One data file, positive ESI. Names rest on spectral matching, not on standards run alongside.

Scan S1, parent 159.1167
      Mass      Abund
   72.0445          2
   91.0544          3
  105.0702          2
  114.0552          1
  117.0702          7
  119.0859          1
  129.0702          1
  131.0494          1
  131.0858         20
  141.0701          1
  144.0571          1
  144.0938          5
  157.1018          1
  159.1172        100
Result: Ion formula C12H15+; adduct and structure open. Retention 15.9 min.
Annotated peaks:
- 91.0544: C7H7+ loss of C5H8
- 105.0702: C8H9+ loss of C4H6
- 117.0702: C9H9+ loss of C3H6
- 119.0859: C9H11+ loss of C3H4
- 129.0702: C10H9+ loss of C2H6
- 131.0858: C10H11+ loss of C2H4
- 144.0938: C11H12+•
- 159.1172: C12H15+ (precursor)

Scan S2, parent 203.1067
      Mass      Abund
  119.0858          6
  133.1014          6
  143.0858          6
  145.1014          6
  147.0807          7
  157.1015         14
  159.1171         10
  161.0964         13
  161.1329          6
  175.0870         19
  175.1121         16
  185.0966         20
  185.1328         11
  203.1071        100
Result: Ion formula C13H15O2+; adduct and structure open. Retention 15.5 min.
Annotated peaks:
- 119.0858: C9H11+ loss of C4H4O2
- 133.1014: C10H13+ loss of C3H2O2
- 143.0858: C11H11+ loss of C2H4O2
- 145.1014: C11H13+ loss of C2H2O2
- 147.0807: C10H11O+ loss of C3H4O
- 157.1015: C12H13+ loss of CH2O2
- 159.1171: C12H15+ loss of CO2
- 161.0964: C11H13O+ loss of C2H2O
- 175.1121: C12H15O+ loss of CO
- 185.0966: C13H13O+ loss of H2O
- 203.1071: C13H15O2+ (precursor)

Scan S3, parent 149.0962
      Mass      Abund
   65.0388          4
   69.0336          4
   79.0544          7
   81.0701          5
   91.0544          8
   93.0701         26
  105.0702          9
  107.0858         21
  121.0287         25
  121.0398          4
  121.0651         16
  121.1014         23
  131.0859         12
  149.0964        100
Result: Ion formula C10H13O+; adduct and structure open. Retention 15.6 min.
Annotated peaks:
- 65.0388: C5H5+ loss of C5H8O
- 69.0336: C4H5O+ loss of C6H8
- 79.0544: C6H7+ loss of C4H6O
- 81.0701: C6H9+ loss of C4H4O
- 91.0544: C7H7+ loss of C3H6O
- 93.0701: C7H9+ loss of C3H4O
- 105.0702: C8H9+ loss of C2H4O
- 107.0858: C8H11+ loss of C2H2O
- 121.0651: C8H9O+ loss of C2H4
- 121.1014: C9H13+ loss of CO
- 131.0859: C10H11+ loss of H2O
- 149.0964: C10H13O+ (precursor)

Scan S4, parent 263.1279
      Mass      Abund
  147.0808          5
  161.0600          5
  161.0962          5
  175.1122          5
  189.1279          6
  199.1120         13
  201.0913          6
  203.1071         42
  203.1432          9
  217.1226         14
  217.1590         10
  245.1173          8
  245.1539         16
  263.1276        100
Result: Ion formula C15H19O4+; adduct and structure open. Retention 15.5 min.
Annotated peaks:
- 147.0808: C10H11O+ loss of C5H8O3
- 161.0600: C10H9O2+ loss of C5H10O2
- 161.0962: C11H13O+ loss of C4H6O3
- 175.1122: C12H15O+ loss of C3H4O3
- 189.1279: C13H17O+ loss of C2H2O3
- 199.1120: C14H15O+ loss of CH2O2 + H2O
- 201.0913: C13H13O2+ loss of C2H6O2
- 203.1071: C13H15O2+ loss of C2H4O2
- 217.1226: C14H17O2+ loss of CH2O2
- 245.1173: C15H17O3+ loss of H2O
- 263.1276: C15H19O4+ (precursor)

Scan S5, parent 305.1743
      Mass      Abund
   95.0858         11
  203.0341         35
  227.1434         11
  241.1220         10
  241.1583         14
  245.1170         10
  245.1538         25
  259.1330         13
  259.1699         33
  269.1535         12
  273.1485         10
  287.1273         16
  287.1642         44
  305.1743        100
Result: Ion formula C18H25O4+; adduct and structure open. Retention 15.3 min.
Annotated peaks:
- 95.0858: C7H11+
- 227.1434: C16H19O+ loss of C2H6O3
- 241.1220: C16H17O2+ loss of C2H8O2
- 241.1583: C17H21O+ loss of CH2O2 + H2O
- 245.1170: C15H17O3+ loss of C3H8O
- 245.1538: C16H21O2+ loss of C2H4O2
- 259.1330: C16H19O3+ loss of C2H6O
- 259.1699: C17H23O2+ loss of CH2O2
- 269.1535: C18H21O2+ loss of 2 H2O
- 273.1485: C17H21O3+ loss of CH4O
- 287.1642: C18H23O3+ loss of H2O
- 305.1743: C18H25O4+ (precursor)

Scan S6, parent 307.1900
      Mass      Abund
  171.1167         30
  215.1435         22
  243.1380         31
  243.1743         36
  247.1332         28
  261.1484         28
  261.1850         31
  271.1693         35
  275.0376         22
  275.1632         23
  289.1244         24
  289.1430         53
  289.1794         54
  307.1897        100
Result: Ion formula C18H27O4+; adduct and structure open. Retention 15.8 min.
Annotated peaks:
- 171.1167: C13H15+ loss of C5H12O4
- 215.1435: C15H19O+ loss of C3H8O3
- 243.1380: C16H19O2+ loss of C2H8O2
- 243.1743: C17H23O+ loss of CH2O2 + H2O
- 247.1332: C15H19O3+ loss of C3H8O
- 261.1484: C16H21O3+ loss of C2H6O
- 261.1850: C17H25O2+ loss of CH2O2
- 271.1693: C18H23O2+ loss of 2 H2O
- 289.1794: C18H25O3+ loss of H2O
- 307.1897: C18H27O4+ (precursor)

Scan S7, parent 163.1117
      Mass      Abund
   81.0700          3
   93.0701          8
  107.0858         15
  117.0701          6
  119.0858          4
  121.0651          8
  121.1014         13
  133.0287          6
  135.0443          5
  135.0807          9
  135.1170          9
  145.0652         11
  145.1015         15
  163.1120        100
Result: Ion formula C11H15O+; adduct and structure open. Retention 15.1 min.
Annotated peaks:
- 81.0700: C6H9+ loss of C5H6O
- 93.0701: C7H9+ loss of C4H6O
- 107.0858: C8H11+ loss of C3H4O
- 117.0701: C9H9+ loss of C2H6O
- 119.0858: C9H11+ loss of C2H4O
- 121.0651: C8H9O+ loss of C3H6
- 121.1014: C9H13+ loss of C2H2O
- 135.0807: C9H11O+ loss of C2H4
- 135.1170: C10H15+ loss of CO
- 145.1015: C11H13+ loss of H2O
- 163.1120: C11H15O+ (precursor)

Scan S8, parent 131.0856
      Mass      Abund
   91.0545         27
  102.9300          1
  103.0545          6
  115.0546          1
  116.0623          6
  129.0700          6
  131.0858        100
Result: Ion formula C10H11+; adduct and structure open. Retention 15.6 min.
Annotated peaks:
- 91.0545: C7H7+ loss of C3H4
- 103.0545: C8H7+ loss of C2H4
- 115.0546: C9H7+ loss of CH4
- 116.0623: C9H8+•
- 131.0858: C10H11+ (precursor)

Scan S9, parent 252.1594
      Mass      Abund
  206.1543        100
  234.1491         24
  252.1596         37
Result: Ion C14H22NO3+, likely [M+H]+ of C14H21NO3; structure open. Retention 15.8 min.
Annotated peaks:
- 206.1543: C13H20NO+ loss of CH2O2
- 234.1491: C14H20NO2+ loss of H2O
- 252.1596: C14H22NO3+ (precursor)
Chance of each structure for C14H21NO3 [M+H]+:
- CC(C)CC(NCCc1ccc(O)cc1)C(=O)O: 0.10
- 8-(5-hydroxy-6-methyl-2-pyridinyl)octanoic acid, Cc1nc(CCCCCCCC(=O)O)ccc1O: 0.06
- 2-[(2-hydroxy-2-phenylethyl)amino]-4-methylpentanoic acid, CC(C)CC(NCC(O)c1ccccc1)C(=O)O: 0.05
- something else: 0.79

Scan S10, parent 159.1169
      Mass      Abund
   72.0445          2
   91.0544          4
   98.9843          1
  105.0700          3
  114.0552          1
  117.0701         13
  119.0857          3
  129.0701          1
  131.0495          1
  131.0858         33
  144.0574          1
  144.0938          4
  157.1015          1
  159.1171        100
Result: Ion formula C12H15+; adduct and structure open. Retention 14.9 min.
Annotated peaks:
- 91.0544: C7H7+ loss of C5H8
- 105.0700: C8H9+ loss of C4H6
- 117.0701: C9H9+ loss of C3H6
- 119.0857: C9H11+ loss of C3H4
- 131.0858: C10H11+ loss of C2H4
- 144.0938: C11H12+•
- 159.1171: C12H15+ (precursor)

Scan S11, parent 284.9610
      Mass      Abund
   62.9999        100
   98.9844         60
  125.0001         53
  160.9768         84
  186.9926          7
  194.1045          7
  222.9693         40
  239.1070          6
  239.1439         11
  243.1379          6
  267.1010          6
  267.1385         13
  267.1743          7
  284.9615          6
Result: [M+H]+ of C6H12Cl3O4P. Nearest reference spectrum Tris(2-chloroethyl) phosphate, C(CCl)OP(=O)(OCCCl)OCCCl; the fit is partial, so an isomer is as likely. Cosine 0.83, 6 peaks. Retention 15.3 min.

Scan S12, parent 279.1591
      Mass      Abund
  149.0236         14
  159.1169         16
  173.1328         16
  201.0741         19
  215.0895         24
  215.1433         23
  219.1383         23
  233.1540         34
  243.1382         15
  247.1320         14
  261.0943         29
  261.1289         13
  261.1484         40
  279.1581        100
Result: Ion formula C16H23O4+; adduct and structure open. Retention 15.5 min.
Annotated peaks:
- 149.0236: C8H5O3+ loss of C8H18O
- 159.1169: C12H15+ loss of C4H8O4
- 173.1328: C13H17+ loss of C3H6O4
- 215.1433: C15H19O+ loss of CH2O2 + H2O
- 219.1383: C14H19O2+ loss of C2H4O2
- 233.1540: C15H21O2+ loss of CH2O2
- 243.1382: C16H19O2+ loss of 2 H2O
- 261.1484: C16H21O3+ loss of H2O
- 279.1581: C16H23O4+ (precursor)

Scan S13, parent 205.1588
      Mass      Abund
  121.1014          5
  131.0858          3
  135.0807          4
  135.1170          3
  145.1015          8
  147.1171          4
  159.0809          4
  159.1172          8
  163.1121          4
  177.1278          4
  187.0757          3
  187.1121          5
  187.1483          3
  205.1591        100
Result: Ion formula C14H21O+; adduct and structure open. Retention 15.3 min.
Annotated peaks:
- 121.1014: C9H13+ loss of C5H8O
- 131.0858: C10H11+ loss of C4H10O
- 135.0807: C9H11O+ loss of C5H10
- 135.1170: C10H15+ loss of C4H6O
- 145.1015: C11H13+ loss of C3H8O
- 147.1171: C11H15+ loss of C3H6O
- 159.1172: C12H15+ loss of C2H6O
- 163.1121: C11H15O+ loss of C3H6
- 177.1278: C12H17O+ loss of C2H4
- 187.1483: C14H19+ loss of H2O
- 205.1591: C14H21O+ (precursor)

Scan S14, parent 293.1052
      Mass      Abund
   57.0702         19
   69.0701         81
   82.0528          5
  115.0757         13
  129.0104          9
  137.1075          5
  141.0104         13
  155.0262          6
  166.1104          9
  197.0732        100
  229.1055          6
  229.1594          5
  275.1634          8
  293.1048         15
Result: C15H17ClN2O2, [M+H]+: Climbazole or an isomer (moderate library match). CC(C)(C)C(=O)C(Oc1ccc(Cl)cc1)n1ccnc1. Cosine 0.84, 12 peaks. Retention 15.6 min.
Annotated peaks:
- 57.0702: C4H9+
- 69.0701: C5H9+
- 115.0757: C6H11O2+ loss of C9H7ClN2
- 129.0104: C6H6ClO+ loss of C9H12N2O
- 137.1075: C8H13N2+ loss of C7H5ClO2
- 141.0104: C7H6ClO+ loss of C8H12N2O
- 155.0262: C8H8ClO+ loss of C7H10N2O
- 197.0732: C11H14ClO+ loss of C4H4N2O
- 293.1048: C15H18ClN2O2+ (precursor)

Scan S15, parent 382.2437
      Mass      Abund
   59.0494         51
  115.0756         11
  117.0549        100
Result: Ion C17H36NO8+, likely [M+NH4]+ of C17H32O8; structure open. Retention 15.0 min.
Annotated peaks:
- 59.0494: C3H7O+
- 115.0756: C6H11O2+
- 117.0549: C5H9O3+

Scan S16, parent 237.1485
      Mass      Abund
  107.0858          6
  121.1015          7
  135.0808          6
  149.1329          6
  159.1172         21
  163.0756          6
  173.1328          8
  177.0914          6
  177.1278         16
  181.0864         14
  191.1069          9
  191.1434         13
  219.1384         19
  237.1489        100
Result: Ion C14H21O3+, likely [M+H]+ of C14H20O3; structure open. Retention 15.5 min.
Annotated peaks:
- 107.0858: C8H11+ loss of C6H10O3
- 121.1015: C9H13+ loss of C5H8O3
- 135.0808: C9H11O+ loss of C5H10O2
- 149.1329: C11H17+ loss of C3H4O3
- 159.1172: C12H15+ loss of C2H6O3
- 163.0756: C10H11O2+ loss of C4H10O
- 173.1328: C13H17+ loss of CH2O2 + H2O
- 177.0914: C11H13O2+ loss of C3H8O
- 177.1278: C12H17O+ loss of C2H4O2
- 181.0864: C10H13O3+ loss of C4H8
- 191.1069: C12H15O2+ loss of C2H6O
- 191.1434: C13H19O+ loss of CH2O2
- 219.1384: C14H19O2+ loss of H2O
- 237.1489: C14H21O3+ (precursor)

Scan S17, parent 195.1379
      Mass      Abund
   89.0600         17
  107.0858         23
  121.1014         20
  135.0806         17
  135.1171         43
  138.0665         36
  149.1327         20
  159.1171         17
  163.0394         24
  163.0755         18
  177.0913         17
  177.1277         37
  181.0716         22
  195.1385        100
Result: Ion formula C12H19O2+; adduct and structure open. Retention 15.4 min.
Annotated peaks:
- 107.0858: C8H11+ loss of C4H8O2
- 121.1014: C9H13+ loss of C3H6O2
- 135.0806: C9H11O+ loss of C3H8O
- 135.1171: C10H15+ loss of C2H4O2
- 149.1327: C11H17+ loss of CH2O2
- 159.1171: C12H15+ loss of 2 H2O
- 177.1277: C12H17O+ loss of H2O
- 195.1385: C12H19O2+ (precursor)

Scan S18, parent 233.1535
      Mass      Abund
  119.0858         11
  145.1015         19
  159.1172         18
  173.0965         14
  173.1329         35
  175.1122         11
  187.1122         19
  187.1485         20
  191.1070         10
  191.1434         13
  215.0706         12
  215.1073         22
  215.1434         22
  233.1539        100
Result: Ion formula C15H21O2+; adduct and structure open. Retention 15.1 min.
Annotated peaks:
- 119.0858: C9H11+ loss of C6H10O2
- 145.1015: C11H13+ loss of C4H8O2
- 159.1172: C12H15+ loss of C3H6O2
- 173.0965: C12H13O+ loss of C3H8O
- 173.1329: C13H17+ loss of C2H4O2
- 175.1122: C12H15O+ loss of C3H6O
- 187.1122: C13H15O+ loss of C2H6O
- 187.1485: C14H19+ loss of CH2O2
- 191.1070: C12H15O2+ loss of C3H6
- 191.1434: C13H19O+ loss of C2H2O
- 215.1434: C15H19O+ loss of H2O
- 233.1539: C15H21O2+ (precursor)

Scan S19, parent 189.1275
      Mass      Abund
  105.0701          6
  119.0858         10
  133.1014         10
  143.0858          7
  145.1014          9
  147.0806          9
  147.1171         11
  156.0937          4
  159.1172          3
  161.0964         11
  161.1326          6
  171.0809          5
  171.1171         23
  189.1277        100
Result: Ion formula C13H17O+; adduct and structure open. Retention 15.9 min.
Annotated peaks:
- 105.0701: C8H9+ loss of C5H8O
- 119.0858: C9H11+ loss of C4H6O
- 133.1014: C10H13+ loss of C3H4O
- 143.0858: C11H11+ loss of C2H6O
- 145.1014: C11H13+ loss of C2H4O
- 147.0806: C10H11O+ loss of C3H6
- 147.1171: C11H15+ loss of C2H2O
- 156.0937: C12H12+•
- 159.1172: C12H15+ loss of CH2O
- 161.0964: C11H13O+ loss of C2H4
- 161.1326: C12H17+ loss of CO
- 171.1171: C13H15+ loss of H2O
- 189.1277: C13H17O+ (precursor)

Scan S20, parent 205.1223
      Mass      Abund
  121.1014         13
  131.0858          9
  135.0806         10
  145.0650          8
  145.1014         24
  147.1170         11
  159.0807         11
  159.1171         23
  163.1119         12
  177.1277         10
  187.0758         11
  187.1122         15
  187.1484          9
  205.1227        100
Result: Ion formula C13H17O2+; adduct and structure open. Retention 15.4 min.
Annotated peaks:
- 121.1014: C9H13+ loss of C4H4O2
- 131.0858: C10H11+ loss of C3H6O2
- 135.0806: C9H11O+ loss of C4H6O
- 145.0650: C10H9O+ loss of C3H8O
- 145.1014: C11H13+ loss of C2H4O2
- 147.1170: C11H15+ loss of C2H2O2
- 159.0807: C11H11O+ loss of C2H6O
- 159.1171: C12H15+ loss of CH2O2
- 163.1119: C11H15O+ loss of C2H2O
- 177.1277: C12H17O+ loss of CO
- 187.1122: C13H15O+ loss of H2O
- 205.1227: C13H17O2+ (precursor)

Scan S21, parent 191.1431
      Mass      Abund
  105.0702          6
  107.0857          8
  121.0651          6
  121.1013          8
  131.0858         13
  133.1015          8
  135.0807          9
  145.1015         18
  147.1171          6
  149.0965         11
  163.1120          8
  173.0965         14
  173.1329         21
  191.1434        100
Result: Ion formula C13H19O+; adduct and structure open. Retention 15.3 min.
Annotated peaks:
- 105.0702: C8H9+ loss of C5H10O
- 107.0857: C8H11+ loss of C5H8O
- 121.0651: C8H9O+ loss of C5H10
- 121.1013: C9H13+ loss of C4H6O
- 131.0858: C10H11+ loss of C3H8O
- 133.1015: C10H13+ loss of C3H6O
- 135.0807: C9H11O+ loss of C4H8
- 145.1015: C11H13+ loss of C2H6O
- 147.1171: C11H15+ loss of C2H4O
- 149.0965: C10H13O+ loss of C3H6
- 163.1120: C11H15O+ loss of C2H4
- 173.1329: C13H17+ loss of H2O
- 191.1434: C13H19O+ (precursor)

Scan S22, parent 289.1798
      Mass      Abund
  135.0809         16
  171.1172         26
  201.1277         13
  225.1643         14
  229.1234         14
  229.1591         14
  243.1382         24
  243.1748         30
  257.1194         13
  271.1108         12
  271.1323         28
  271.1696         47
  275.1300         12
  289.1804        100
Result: Ion formula C18H25O3+; adduct and structure open. Retention 15.8 min.
Annotated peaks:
- 135.0809: C9H11O+ loss of C9H14O2
- 171.1172: C13H15+ loss of C5H10O3
- 201.1277: C14H17O+ loss of C4H8O2
- 225.1643: C17H21+ loss of CH2O2 + H2O
- 229.1234: C15H17O2+ loss of C3H8O
- 229.1591: C16H21O+ loss of C2H4O2
- 243.1382: C16H19O2+ loss of C2H6O
- 243.1748: C17H23O+ loss of CH2O2
- 271.1696: C18H23O2+ loss of H2O
- 289.1804: C18H25O3+ (precursor)
Chance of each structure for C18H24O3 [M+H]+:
- CC(=O)C=CC=C(C)C=CC1=C(C)C(=O)C(O)CC1(C)C: 0.05
- CC12CC3CC1CC1(C=CC(=O)C(C)(CCC(=O)O)C31)C2: 0.03
- Refisolone, CC12CCC3C(CCC4=CC(=O)CCC43O)C1CC1OC12: 0.03
- something else: 0.89

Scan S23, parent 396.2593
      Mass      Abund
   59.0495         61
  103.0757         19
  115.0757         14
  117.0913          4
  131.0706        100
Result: Ion C18H38NO8+, likely [M+NH4]+ of C18H34O8; structure open. Retention 15.7 min.
Annotated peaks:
- 59.0495: C3H7O+
- 103.0757: C5H11O2+
- 115.0757: C6H11O2+
- 131.0706: C6H11O3+

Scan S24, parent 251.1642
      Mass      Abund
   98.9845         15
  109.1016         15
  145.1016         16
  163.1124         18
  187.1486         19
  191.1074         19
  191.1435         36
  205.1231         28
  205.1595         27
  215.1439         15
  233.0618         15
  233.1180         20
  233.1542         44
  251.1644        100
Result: Ion C15H23O3+, likely [M+H]+ of C15H22O3; structure open. Retention 15.2 min.
Annotated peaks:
- 109.1016: C8H13+ loss of C7H10O3
- 145.1016: C11H13+ loss of C4H10O3
- 163.1124: C11H15O+ loss of C4H8O2
- 187.1486: C14H19+ loss of CH2O2 + H2O
- 191.1074: C12H15O2+ loss of C3H8O
- 191.1435: C13H19O+ loss of C2H4O2
- 205.1231: C13H17O2+ loss of C2H6O
- 205.1595: C14H21O+ loss of CH2O2
- 215.1439: C15H19O+ loss of 2 H2O
- 233.1542: C15H21O2+ loss of H2O
- 251.1644: C15H23O3+ (precursor)

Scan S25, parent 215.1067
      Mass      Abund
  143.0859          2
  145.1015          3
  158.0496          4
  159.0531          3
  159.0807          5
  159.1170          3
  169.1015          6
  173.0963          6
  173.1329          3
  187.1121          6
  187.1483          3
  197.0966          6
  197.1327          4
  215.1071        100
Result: Ion formula C14H15O2+; adduct and structure open. Retention 14.9 min.
Annotated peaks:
- 143.0859: C11H11+ loss of C3H4O2
- 145.1015: C11H13+ loss of C3H2O2
- 159.0807: C11H11O+ loss of C3H4O
- 159.1170: C12H15+ loss of C2O2
- 169.1015: C13H13+ loss of CH2O2
- 173.0963: C12H13O+ loss of C2H2O
- 187.1121: C13H15O+ loss of CO
- 197.0966: C14H13O+ loss of H2O
- 215.1071: C14H15O2+ (precursor)

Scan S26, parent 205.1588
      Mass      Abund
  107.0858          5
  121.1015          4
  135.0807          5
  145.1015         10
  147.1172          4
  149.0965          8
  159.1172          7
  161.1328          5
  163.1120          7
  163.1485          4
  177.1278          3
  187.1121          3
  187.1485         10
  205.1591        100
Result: Ion formula C14H21O+; adduct and structure open. Retention 15.9 min.
Annotated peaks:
- 107.0858: C8H11+ loss of C6H10O
- 121.1015: C9H13+ loss of C5H8O
- 135.0807: C9H11O+ loss of C5H10
- 145.1015: C11H13+ loss of C3H8O
- 147.1172: C11H15+ loss of C3H6O
- 149.0965: C10H13O+ loss of C4H8
- 159.1172: C12H15+ loss of C2H6O
- 161.1328: C12H17+ loss of C2H4O
- 163.1120: C11H15O+ loss of C3H6
- 163.1485: C12H19+ loss of C2H2O
- 177.1278: C12H17O+ loss of C2H4
- 187.1485: C14H19+ loss of H2O
- 205.1591: C14H21O+ (precursor)

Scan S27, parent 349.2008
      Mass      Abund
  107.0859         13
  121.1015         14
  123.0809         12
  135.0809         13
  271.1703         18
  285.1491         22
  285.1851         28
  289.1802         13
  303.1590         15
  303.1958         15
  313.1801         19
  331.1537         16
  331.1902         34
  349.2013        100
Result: Ion formula C20H29O5+; adduct and structure open. Retention 15.8 min.
Annotated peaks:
- 107.0859: C8H11+
- 121.1015: C9H13+
- 123.0809: C8H11O+
- 135.0809: C9H11O+
- 271.1703: C18H23O2+ loss of C2H6O3
- 285.1491: C18H21O3+ loss of C2H8O2
- 285.1851: C19H25O2+ loss of CH2O2 + H2O
- 289.1802: C18H25O3+ loss of C2H4O2
- 303.1590: C18H23O4+ loss of C2H6O
- 303.1958: C19H27O3+ loss of CH2O2
- 313.1801: C20H25O3+ loss of 2 H2O
- 331.1902: C20H27O4+ loss of H2O
- 349.2013: C20H29O5+ (precursor)

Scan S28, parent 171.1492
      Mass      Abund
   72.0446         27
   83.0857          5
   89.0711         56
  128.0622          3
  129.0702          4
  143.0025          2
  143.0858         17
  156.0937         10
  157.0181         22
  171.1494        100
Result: Ion C9H19N2O+, likely [M+H]+ of C9H18N2O; structure open. Retention 15.6 min.
Annotated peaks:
- 72.0446: C3H6NO+ loss of C6H13N
- 83.0857: C6H11+ loss of C3H8N2O
- 89.0711: C3H9N2O+ loss of C6H10
- 171.1494: C9H19N2O+ (precursor)
Chance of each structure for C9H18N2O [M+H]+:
- 3-Cyclohexyl-1,1-dimethylurea, CN(C)C(=O)NC1CCCCC1: 0.31
- something else: 0.69

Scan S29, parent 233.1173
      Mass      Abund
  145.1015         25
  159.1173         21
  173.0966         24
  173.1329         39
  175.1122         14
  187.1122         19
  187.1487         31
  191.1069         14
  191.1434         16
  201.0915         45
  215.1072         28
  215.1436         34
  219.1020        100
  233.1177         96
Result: Ion formula C14H17O3+; adduct and structure open. Retention 16.0 min.
Annotated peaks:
- 145.1015: C11H13+ loss of C3H4O3
- 159.1173: C12H15+ loss of C2H2O3
- 173.0966: C12H13O+ loss of C2H4O2
- 175.1122: C12H15O+ loss of C2H2O2
- 187.1122: C13H15O+ loss of CH2O2
- 191.1069: C12H15O2+ loss of C2H2O
- 201.0915: C13H13O2+ loss of CH4O
- 215.1072: C14H15O2+ loss of H2O
- 219.1020: C13H15O3+ loss of CH2
- 233.1177: C14H17O3+ (precursor)

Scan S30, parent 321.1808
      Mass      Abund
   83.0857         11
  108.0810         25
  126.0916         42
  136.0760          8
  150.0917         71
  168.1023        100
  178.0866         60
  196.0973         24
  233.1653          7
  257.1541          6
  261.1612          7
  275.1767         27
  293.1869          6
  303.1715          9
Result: Ion C17H25N2O4+, likely [M+H]+ of C17H24N2O4; structure open. Retention 15.3 min.
Annotated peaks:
- 83.0857: C6H11+
- 108.0810: C7H10N+
- 126.0916: C7H12NO+ loss of C10H13NO3
- 136.0760: C8H10NO+ loss of C9H15NO3
- 150.0917: C9H12NO+ loss of C8H13NO3
- 168.1023: C9H14NO2+ loss of C8H11NO2
- 178.0866: C10H12NO2+ loss of C7H13NO2
- 196.0973: C10H14NO3+ loss of C7H11NO
- 233.1653: C14H21N2O+ loss of C3H4O3
- 261.1612: C15H21N2O2+ loss of C2H4O2
- 275.1767: C16H23N2O2+ loss of CH2O2
- 293.1869: C16H25N2O3+ loss of CO
- 303.1715: C17H23N2O3+ loss of H2O

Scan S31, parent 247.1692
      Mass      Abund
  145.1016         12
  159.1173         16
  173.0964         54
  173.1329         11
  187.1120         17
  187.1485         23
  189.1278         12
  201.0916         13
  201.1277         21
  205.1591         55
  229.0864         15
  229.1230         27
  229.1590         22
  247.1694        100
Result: Ion formula C16H23O2+; adduct and structure open. Retention 15.6 min.
Annotated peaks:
- 145.1016: C11H13+ loss of C5H10O2
- 159.1173: C12H15+ loss of C4H8O2
- 173.0964: C12H13O+ loss of C4H10O
- 173.1329: C13H17+ loss of C3H6O2
- 187.1120: C13H15O+ loss of C3H8O
- 187.1485: C14H19+ loss of C2H4O2
- 189.1278: C13H17O+ loss of C3H6O
- 201.1277: C14H17O+ loss of C2H6O
- 205.1591: C14H21O+ loss of C2H2O
- 229.1590: C16H21O+ loss of H2O
- 247.1694: C16H23O2+ (precursor)

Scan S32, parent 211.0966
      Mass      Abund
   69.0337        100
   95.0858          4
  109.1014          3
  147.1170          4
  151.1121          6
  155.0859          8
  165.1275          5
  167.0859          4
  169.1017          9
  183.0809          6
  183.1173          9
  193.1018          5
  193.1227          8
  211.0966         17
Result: Ion formula C11H15O4+; adduct and structure open. Retention 15.5 min.
Annotated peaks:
- 69.0337: C4H5O+ loss of C7H10O3
- 211.0966: C11H15O4+ (precursor)

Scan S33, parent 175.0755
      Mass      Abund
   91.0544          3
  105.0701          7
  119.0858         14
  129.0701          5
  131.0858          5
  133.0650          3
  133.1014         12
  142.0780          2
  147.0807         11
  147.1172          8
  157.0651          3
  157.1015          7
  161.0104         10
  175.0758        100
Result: Ion formula C11H11O2+; adduct and structure open. Retention 15.4 min.
Annotated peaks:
- 91.0544: C7H7+ loss of C4H4O2
- 105.0701: C8H9+ loss of C3H2O2
- 119.0858: C9H11+ loss of C2O2
- 129.0701: C10H9+ loss of CH2O2
- 131.0858: C10H11+ loss of CO2
- 133.0650: C9H9O+ loss of C2H2O
- 147.0807: C10H11O+ loss of CO
- 157.0651: C11H9O+ loss of H2O
- 175.0758: C11H11O2+ (precursor)

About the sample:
Mass spectrometer: Q Exactive HF
Study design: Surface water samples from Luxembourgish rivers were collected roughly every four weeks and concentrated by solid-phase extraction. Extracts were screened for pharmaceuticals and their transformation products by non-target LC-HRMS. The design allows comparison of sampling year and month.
Run details: method: LC-HRMS Q Exactive HF, positive mode; setting: river, Luxembourg monitoring; material: river surface water; extract: solid-phase extraction (HLB disk), acetonitrile/water 10:90
Dataset: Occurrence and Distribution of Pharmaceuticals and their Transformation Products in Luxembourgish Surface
